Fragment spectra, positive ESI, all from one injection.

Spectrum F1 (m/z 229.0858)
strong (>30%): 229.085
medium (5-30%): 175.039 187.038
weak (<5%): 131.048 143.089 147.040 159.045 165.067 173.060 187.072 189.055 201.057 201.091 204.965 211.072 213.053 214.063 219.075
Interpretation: Ion formula C14H13O3+; adduct and structure open. (p = 1.00). Observed at 1.0 min.
Peaks: 131.048: C9H7O+ loss of C5H6O2; 159.045: C10H7O2+ loss of C4H6O; 173.060: C11H9O2+ loss of C3H4O; 175.039: C10H7O3+ loss of C4H6; 187.038: C11H7O3+ loss of C3H6; 189.055: C11H9O3+ loss of C3H4; 201.091: C13H13O2+ loss of CO; 213.053: C13H9O3+ loss of CH4; 229.085: C14H13O3+ precursor

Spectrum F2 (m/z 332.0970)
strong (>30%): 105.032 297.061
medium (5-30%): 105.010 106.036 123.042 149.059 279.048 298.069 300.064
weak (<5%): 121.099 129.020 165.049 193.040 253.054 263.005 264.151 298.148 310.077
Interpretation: C13H18NO9+; most likely C13H14O9 as [M+NH4]+. No structure assigned. (p = 0.93). Observed at 1.2 min.
Chance of each structure for C13H14O9 [M+NH4]+: 2-benzoyloxy-3,4,5-trihydroxyhexanedioic acid, O=C(OC(C(=O)O)C(O)C(O)C(O)C(=O)O)c1ccccc1, p=30%; other, p=70%
Peaks: 105.032: C7H5O+; 149.059: C9H9O2+; 253.054: C8H13O9+ loss of C5H5N; 279.048: C13H11O7+ loss of 2 H2O + NH3; 297.061: C13H13O8+ loss of H2O + NH3

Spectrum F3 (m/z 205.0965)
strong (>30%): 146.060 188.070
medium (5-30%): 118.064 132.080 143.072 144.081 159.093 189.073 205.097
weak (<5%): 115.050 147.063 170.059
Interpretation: Neutral formula C11H12N2O2 ([M+H]+); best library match Tryptophan, SMILES NC(Cc1c[nH]c2ccccc12)C(=O)O. Ambiguous: O=C(O)CNCc1c[nH]c2ccccc12 fits too. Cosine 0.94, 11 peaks. Observed at 1.3 min.
Peaks: 115.050: C4H7N2O2+ loss of C7H6; 118.064: C8H8N+ loss of C3H5NO2; 132.080: C9H10N+ loss of C2H3NO2; 144.081: C10H10N+ loss of CH3NO2; 146.060: C9H8NO+ loss of C2H5NO; 159.093: C10H11N2+ loss of CH2O2; 170.059: C11H8NO+ loss of H2O + NH3; 188.070: C11H10NO2+ loss of NH3; 205.097: C11H13N2O2+ precursor

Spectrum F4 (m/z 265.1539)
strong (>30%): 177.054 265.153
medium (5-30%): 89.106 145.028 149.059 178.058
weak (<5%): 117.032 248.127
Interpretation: C14H20N2O3, seen as [M+H]+. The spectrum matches Feruloylputrescine, COc1cc(C=CC(=O)NCCCCN)ccc1O (MSI level 2). No standard was run, so an isomer is possible. Observed at 1.3 min.
Peaks: 89.106: C4H13N2+ (*NCCCCN); 117.032: C8H5O+; 145.028: C9H5O2+; 149.059: C9H9O2+ (*C=Cc1ccc(O)c(OC)c1); 177.054: C10H9O3+ feruloyl acylium; 248.127: C14H18NO3+ loss of NH3; 265.153: C14H21N2O3+ precursor

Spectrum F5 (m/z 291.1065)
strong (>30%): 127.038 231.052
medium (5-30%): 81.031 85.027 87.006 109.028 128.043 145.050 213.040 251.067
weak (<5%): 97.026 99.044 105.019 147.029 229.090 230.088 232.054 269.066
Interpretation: Ion formula C12H19O8+; adduct and structure open. (p = 1.00). Observed at 1.4 min.
Chance of each structure for C12H20O9 [M+H-H2O]+: CC(C)OC1OC(COC(=O)CC(=O)O)C(O)C(O)C1O (in silico), p=18%; other, p=82%
Peaks: 85.027: C4H5O2+; 99.044: C5H7O2+; 105.019: C3H5O4+; 109.028: C6H5O2+; 127.038: C6H7O3+; 145.050: C6H9O4+; 213.040: C9H9O6+ loss of C3H10O2

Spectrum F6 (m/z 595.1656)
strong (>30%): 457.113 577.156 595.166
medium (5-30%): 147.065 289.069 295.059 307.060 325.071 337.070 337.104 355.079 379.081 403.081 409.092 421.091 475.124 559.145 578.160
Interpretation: Ion formula C27H31O15+; adduct and structure open. (p = 1.00). Observed at 1.8 min.
Peaks: 147.065: C6H11O4+; 289.069: C15H13O6+; 295.059: C17H11O5+; 307.060: C18H11O5+; 325.071: C18H13O6+; 337.070: C19H13O6+; 337.104: C20H17O5+; 355.079: C19H15O7+; 457.113: C23H21O10+; 475.124: C23H23O11+; 559.145: C27H27O13+ loss of 2 H2O; 577.156: C27H29O14+ loss of H2O; 595.166: C27H31O15+ precursor

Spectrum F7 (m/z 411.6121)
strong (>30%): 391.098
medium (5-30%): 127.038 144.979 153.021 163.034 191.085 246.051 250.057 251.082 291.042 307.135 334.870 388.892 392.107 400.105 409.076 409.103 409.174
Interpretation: No annotation. Observed at 1.9 min.

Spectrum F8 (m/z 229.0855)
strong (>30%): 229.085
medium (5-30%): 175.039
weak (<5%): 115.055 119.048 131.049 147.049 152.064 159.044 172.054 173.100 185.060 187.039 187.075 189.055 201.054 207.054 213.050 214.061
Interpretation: Ion formula C14H13O3+; adduct and structure open. May be an in-source fragment. (p = 1.00). Observed at 2.1 min.
Peaks: 115.055: C9H7+; 119.048: C8H7O+; 131.049: C9H7O+ loss of C5H6O2; 159.044: C10H7O2+ loss of C4H6O; 175.039: C10H7O3+ loss of C4H6; 185.060: C12H9O2+ loss of C2H4O; 187.039: C11H7O3+ loss of C3H6; 187.075: C12H11O2+ loss of C2H2O; 189.055: C11H9O3+ loss of C3H4; 201.054: C12H9O3+ loss of C2H4; 229.085: C14H13O3+ precursor

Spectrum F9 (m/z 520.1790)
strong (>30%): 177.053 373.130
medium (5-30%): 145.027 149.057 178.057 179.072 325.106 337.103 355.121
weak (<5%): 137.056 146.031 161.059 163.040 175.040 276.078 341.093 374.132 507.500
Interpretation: C25H30NO11+; most likely C25H29NO11 as [M+H]+. No structure assigned. (p = 0.95). Observed at 2.1 min.
Chance of each structure for C25H29NO11 [M+H]+: COc1cc(C(O)C(CO)Oc2ccc(C=CC(=O)NC(CCC(=O)O)C(=O)O)cc2OC)ccc1O (in silico), p=21%; other, p=79%
Peaks: 177.053: C10H9O3+; 179.072: C10H11O3+; 325.106: C19H17O5+; 355.121: C13H23O11+

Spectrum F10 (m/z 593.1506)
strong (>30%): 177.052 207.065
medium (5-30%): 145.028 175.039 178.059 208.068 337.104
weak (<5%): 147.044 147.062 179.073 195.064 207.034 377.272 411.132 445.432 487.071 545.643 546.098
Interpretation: C27H29O15+; most likely C27H28O15 as [M+H]+. No structure assigned. Class: Organooxygen compounds. (p = 0.94). Observed at 2.3 min.
Peaks: 145.028: C9H5O2+; 147.044: C9H7O2+; 175.039: C10H7O3+; 207.065: C11H11O4+; 337.104: C20H17O5+

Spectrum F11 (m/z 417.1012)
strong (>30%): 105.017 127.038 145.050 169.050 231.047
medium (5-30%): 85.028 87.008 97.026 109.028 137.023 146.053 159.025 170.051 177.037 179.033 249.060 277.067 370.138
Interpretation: C17H21O12+; most likely C17H20O12 as [M+H]+. No structure assigned. (p = 0.96). Observed at 2.4 min.
Peaks: 85.028: C4H5O2+; 87.008: C3H3O3+; 105.017: C3H5O4+; 109.028: C6H5O2+; 127.038: C6H7O3+; 137.023: C7H5O3+; 145.050: C6H9O4+; 169.050: C8H9O4+; 179.033: C9H7O4+; 249.060: C9H13O8+

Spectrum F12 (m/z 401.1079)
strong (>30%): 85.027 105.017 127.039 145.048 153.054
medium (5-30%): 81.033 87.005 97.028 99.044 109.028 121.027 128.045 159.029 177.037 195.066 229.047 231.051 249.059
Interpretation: C17H21O11+; most likely C17H20O11 as [M+H]+. No structure assigned. (p = 1.00). Observed at 2.5 min.
Chance of each structure for C17H20O11 [M+H]+: COC(=O)c1ccccc1OC1OC(COC(=O)CC(=O)O)C(O)C(O)C1O (in silico), p=18%; other, p=82%
Peaks: 81.033: C5H5O+; 85.027: C4H5O2+; 97.028: C5H5O2+; 99.044: C5H7O2+; 105.017: C3H5O4+; 109.028: C6H5O2+; 121.027: C7H5O2+; 127.039: C6H7O3+; 145.048: C6H9O4+; 153.054: C8H9O3+; 159.029: C6H7O5+; 195.066: C10H11O4+; 231.051: C9H11O7+; 249.059: C9H13O8+

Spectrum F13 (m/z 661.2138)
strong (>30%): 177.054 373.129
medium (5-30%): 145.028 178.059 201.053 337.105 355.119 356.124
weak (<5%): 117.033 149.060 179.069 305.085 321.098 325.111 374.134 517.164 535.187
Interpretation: Ion formula C32H37O15+; adduct and structure open. (p = 0.98). Observed at 2.6 min.
Peaks: 145.028: C9H5O2+; 177.054: C10H9O3+; 179.069: C10H11O3+; 201.053: C12H9O3+; 325.111: C12H21O10+; 337.105: C20H17O5+; 355.119: C20H19O6+; 373.129: C20H21O7+

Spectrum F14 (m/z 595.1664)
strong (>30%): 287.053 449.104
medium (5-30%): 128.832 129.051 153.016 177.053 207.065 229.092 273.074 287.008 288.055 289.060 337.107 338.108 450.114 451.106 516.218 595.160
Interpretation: Ion formula C27H31O15+; adduct and structure open. (p = 1.00). Observed at 2.6 min.
Peaks: 177.053: C10H9O3+; 207.065: C11H11O4+; 229.092: C7H17O8+; 273.074: C15H13O5+; 287.053: C15H11O6+; 337.107: C20H17O5+; 449.104: C21H21O11+; 595.160: C27H31O15+ precursor

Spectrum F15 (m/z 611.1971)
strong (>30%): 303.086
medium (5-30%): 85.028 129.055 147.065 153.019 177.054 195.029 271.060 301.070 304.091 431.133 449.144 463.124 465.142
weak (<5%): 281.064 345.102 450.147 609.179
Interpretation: [M+H]+ of C28H34O15. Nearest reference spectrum Hesperidin, c12cc(OC3OC(COC4OC(C)C(O)C(O)C4O)C(O)C(O)C3O)cc(O)c1C(=O)CC(c1ccc(OC)c(O)c1)O2; the fit is partial, so an isomer is as likely. The spectrum does not separate it from 7-[(2-O-alpha-L-Rhamnopyranosyl-beta-D-glucopyranosyl)oxy]-4',5-dihydroxy-3'-methoxyflavanone (COc1cc(C2CC(=O)c3c(O)cc(OC4OC(CO)C(O)C(O)C4OC4OC(C)C(O)C(O)C4O)cc3O2)ccc1O). Observed at 2.8 min.
Peaks: 85.028: C4H5O2+; 129.055: C6H9O3+; 147.065: C6H11O4+; 153.019: C7H5O4+; 177.054: C10H9O3+; 195.029: C9H7O5+; 303.086: C16H15O6+; 345.102: C11H21O12+; 431.133: C22H23O9+; 449.144: C22H25O10+; 465.142: C22H25O11+

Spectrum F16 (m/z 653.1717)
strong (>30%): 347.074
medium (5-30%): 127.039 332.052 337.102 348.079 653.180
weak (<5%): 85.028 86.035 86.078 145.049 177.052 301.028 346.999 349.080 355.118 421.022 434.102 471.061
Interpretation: C29H33O17+; most likely C29H32O17 as [M+H]+. No structure assigned. (p = 0.94). Observed at 3.0 min.
Chance of each structure for C29H32O17 [M+H]+: COc1cc(-c2oc3c(OC)c(O)cc(O)c3c(=O)c2OC2OC(COC(=O)CC(C)(O)CC(=O)O)C(O)C(O)C2O)ccc1O, p=29%; COc1cc(-c2oc3cc(O)c(OC)c(O)c3c(=O)c2OC2OC(COC(=O)CC(C)(O)CC(=O)O)C(O)C(O)C2O)ccc1O (in silico), p=7%; other, p=64%
Peaks: 127.039: C6H7O3+; 145.049: C6H9O4+; 347.074: C17H15O8+

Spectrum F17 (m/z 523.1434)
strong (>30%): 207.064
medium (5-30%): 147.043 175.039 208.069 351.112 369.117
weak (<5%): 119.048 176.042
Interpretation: C24H27O13+; most likely C24H26O13 as [M+H]+. No structure assigned. (p = 0.99). Observed at 3.0 min.
Peaks: 147.043: C9H7O2+; 175.039: C10H7O3+; 207.064: C11H11O4+; 369.117: C17H21O9+

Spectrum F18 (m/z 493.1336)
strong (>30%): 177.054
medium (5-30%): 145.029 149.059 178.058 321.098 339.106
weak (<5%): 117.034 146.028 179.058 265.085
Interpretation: Ion formula C23H25O12+; adduct and structure open. (p = 1.00). Observed at 3.0 min.
Peaks: 145.029: C9H5O2+; 149.059: C9H9O2+; 177.054: C10H9O3+; 321.098: C16H17O7+; 339.106: C16H19O8+

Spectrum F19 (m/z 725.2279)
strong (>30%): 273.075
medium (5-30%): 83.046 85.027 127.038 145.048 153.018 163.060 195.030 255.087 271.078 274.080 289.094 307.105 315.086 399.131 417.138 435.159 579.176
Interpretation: C33H40O18, [M+H]+: Melitidin or an isomer (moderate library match). CC1OC(OC2C(Oc3cc(O)c4c(c3)OC(c3ccc(O)cc3)CC4=O)OC(COC(=O)CC(C)(O)CC(=O)O)C(O)C2O)C(O)C(O)C1O. Observed at 3.1 min.
Peaks: 85.027: C4H5O2+; 127.038: C6H7O3+; 153.018: C7H5O4+; 163.060: C6H11O5+; 195.030: C9H7O5+; 255.087: C12H15O6+; 273.075: C15H13O5+; 307.105: C12H19O9+; 315.086: C17H15O6+; 399.131: C18H23O10+; 417.138: C18H25O11+

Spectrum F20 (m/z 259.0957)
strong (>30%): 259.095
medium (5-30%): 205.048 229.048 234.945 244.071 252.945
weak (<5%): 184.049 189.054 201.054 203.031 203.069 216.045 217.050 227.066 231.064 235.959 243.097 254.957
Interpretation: Ion formula C15H15O4+; adduct and structure open. (p = 0.97). Observed at 3.9 min.
Chance of each structure for C15H14O4 [M+H]+: 4-methoxy-8,8-dimethylpyrano[2,3-f]chromen-2-one, COc1cc(=O)oc2c3c(ccc12)OC(C)(C)C=C3, p=6%; 5-Methoxyseselin, COc1cc2c(c3oc(=O)ccc13)C=CC(C)(C)O2, p=6%; other, p=88%
Peaks: 189.054: C11H9O3+ loss of C4H6O; 201.054: C12H9O3+ loss of C3H6O; 203.069: C12H11O3+ loss of C3H4O; 205.048: C11H9O4+ loss of C4H6; 217.050: C12H9O4+ loss of C3H6; 229.048: C13H9O4+ loss of C2H6; 231.064: C13H11O4+ loss of C2H4; 259.095: C15H15O4+ precursor

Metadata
Source: Citrus sinensis
Instrument: maXis 4G
Preparation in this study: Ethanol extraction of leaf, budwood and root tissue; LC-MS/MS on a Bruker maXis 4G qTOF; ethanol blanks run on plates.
Strain: Ruby Red scion
Health: Sick
Disease rating: 4.5
Setting: orchard grove
Genotype: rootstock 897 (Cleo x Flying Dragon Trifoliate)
Extract: ethanol
Material: Budwood
Title: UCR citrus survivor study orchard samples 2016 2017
